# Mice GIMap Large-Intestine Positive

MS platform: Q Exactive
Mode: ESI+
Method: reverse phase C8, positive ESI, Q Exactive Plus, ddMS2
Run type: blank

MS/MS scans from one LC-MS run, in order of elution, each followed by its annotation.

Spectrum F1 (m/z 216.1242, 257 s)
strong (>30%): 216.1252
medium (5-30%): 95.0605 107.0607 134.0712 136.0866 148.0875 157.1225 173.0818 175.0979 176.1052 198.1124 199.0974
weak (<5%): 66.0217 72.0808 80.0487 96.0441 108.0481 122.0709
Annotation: The ion is C11H14N5+.
Annotated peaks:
  216.1252 C11H14N5+ precursor
  199.0974 C11H11N4+ loss of NH3
  176.1052 C9H12N4+•
  175.0979 C9H11N4+ loss of C2H3N
  173.0818 C9H9N4+ loss of C2H5N
  148.0875 C8H10N3+ loss of C3H4N2
  136.0866 C7H10N3+ loss of C4H4N2
  134.0712 C7H8N3+ loss of C4H6N2
  122.0709 C6H8N3+ loss of C5H6N2
  107.0607 C6H7N2+
  95.0605 C5H7N2+
  80.0487 C5H6N+
  72.0808 C4H10N+
  66.0217 C3H2N2+•

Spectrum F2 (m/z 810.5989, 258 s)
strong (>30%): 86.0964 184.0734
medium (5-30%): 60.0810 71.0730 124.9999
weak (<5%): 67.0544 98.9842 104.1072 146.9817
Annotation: C46H85NO8P+; most likely C46H84NO8P as [M+H]+. No structure assigned.
Annotated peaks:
  184.0734 C5H15NO4P+
  124.9999 C2H6O4P+
  98.9842 H4O4P+
  86.0964 C5H12N+
  60.0810 C3H10N+

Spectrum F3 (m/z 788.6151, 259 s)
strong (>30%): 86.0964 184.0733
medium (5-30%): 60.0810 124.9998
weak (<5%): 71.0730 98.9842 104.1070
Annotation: phosphatidylcholine; PC 36:1; C44H86NO8P; [M+H]+.
Annotated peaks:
  184.0733 C5H15NO4P+
  124.9998 C2H6O4P+
  98.9842 H4O4P+
  86.0964 C5H12N+
  60.0810 C3H10N+

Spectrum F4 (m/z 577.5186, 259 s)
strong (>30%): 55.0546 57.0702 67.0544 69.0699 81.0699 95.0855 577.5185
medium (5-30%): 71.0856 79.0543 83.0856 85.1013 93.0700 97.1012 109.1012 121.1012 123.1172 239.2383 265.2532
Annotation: The ion is C37H69O4+. Class: Glycerolipids.
Annotated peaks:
  577.5185 C37H69O4+ precursor
  265.2532 C18H33O+
  123.1172 C9H15+
  121.1012 C9H13+
  109.1012 C8H13+
  97.1012 C7H13+
  95.0855 C7H11+
  93.0700 C7H9+
  85.1013 C6H13+
  83.0856 C6H11+
  81.0699 C6H9+
  79.0543 C6H7+
  71.0856 C5H11+
  69.0699 C5H9+
  67.0544 C5H7+
  57.0702 C4H9+
  55.0546 C4H7+

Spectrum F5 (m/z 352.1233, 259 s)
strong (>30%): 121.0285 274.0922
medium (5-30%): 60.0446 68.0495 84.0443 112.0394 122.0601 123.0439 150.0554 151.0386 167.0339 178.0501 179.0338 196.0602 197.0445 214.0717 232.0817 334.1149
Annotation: Level 3: related to the [M+H]+ ion of Aceneuramic acid, CC(=O)NC(C(O)CC(=O)C(=O)O)C(O)C(O)C(O)CO, with +C2H2O (+42.0106 Da). 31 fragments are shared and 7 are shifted. That gives C13H21NO10 ([M+H]+). Treat the relationship as a lead only.
Annotated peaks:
  274.0922 C11H16NO7+ loss of C2H6O3
  232.0817 C9H14NO6+
  214.0717 C9H12NO5+
  179.0338 C9H7O4+
  178.0501 C9H8NO3+
  167.0339 C8H7O4+
  151.0386 C8H7O3+
  150.0554 C8H8NO2+
  123.0439 C7H7O2+
  122.0601 C7H8NO+
  121.0285 C7H5O2+
  112.0394 C5H6NO2+
  84.0443 C4H6NO+
  68.0495 C4H6N+
  60.0446 C2H6NO+

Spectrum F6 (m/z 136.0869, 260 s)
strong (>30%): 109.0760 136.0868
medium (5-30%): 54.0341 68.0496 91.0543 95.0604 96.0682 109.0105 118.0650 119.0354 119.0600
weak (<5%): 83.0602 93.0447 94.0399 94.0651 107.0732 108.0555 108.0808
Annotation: The ion is C7H10N3+.
Annotated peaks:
  136.0868 C7H10N3+ precursor
  119.0600 C7H7N2+ loss of NH3
  109.0760 C6H9N2+ loss of HCN
  108.0555 C5H6N3+ loss of C2H4
  95.0604 C5H7N2+ loss of C2H3N
  94.0651 C6H8N+ loss of CH2N2
  94.0399 C4H4N3+ loss of C3H6
  93.0447 C5H5N2+ loss of C2H5N
  83.0602 C4H7N2+ loss of C3H3N
  68.0496 C4H6N+ loss of C3H4N2
  54.0341 C3H4N+ loss of C4H6N2

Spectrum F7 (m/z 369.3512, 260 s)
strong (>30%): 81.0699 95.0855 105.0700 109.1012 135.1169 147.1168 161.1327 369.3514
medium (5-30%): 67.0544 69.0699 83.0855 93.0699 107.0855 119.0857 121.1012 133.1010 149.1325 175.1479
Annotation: The ion is C27H45+. Class: Steroids and steroid derivatives.
Annotated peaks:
  369.3514 C27H45+ precursor
  175.1479 C13H19+
  161.1327 C12H17+
  149.1325 C11H17+
  147.1168 C11H15+
  135.1169 C10H15+
  133.1010 C10H13+
  121.1012 C9H13+
  119.0857 C9H11+
  109.1012 C8H13+
  107.0855 C8H11+
  105.0700 C8H9+
  95.0855 C7H11+
  93.0699 C7H9+
  83.0855 C6H11+
  81.0699 C6H9+
  69.0699 C5H9+
  67.0544 C5H7+

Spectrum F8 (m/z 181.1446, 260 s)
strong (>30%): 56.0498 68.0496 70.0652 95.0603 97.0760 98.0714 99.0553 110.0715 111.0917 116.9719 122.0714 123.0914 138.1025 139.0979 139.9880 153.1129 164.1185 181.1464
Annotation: Not annotated.
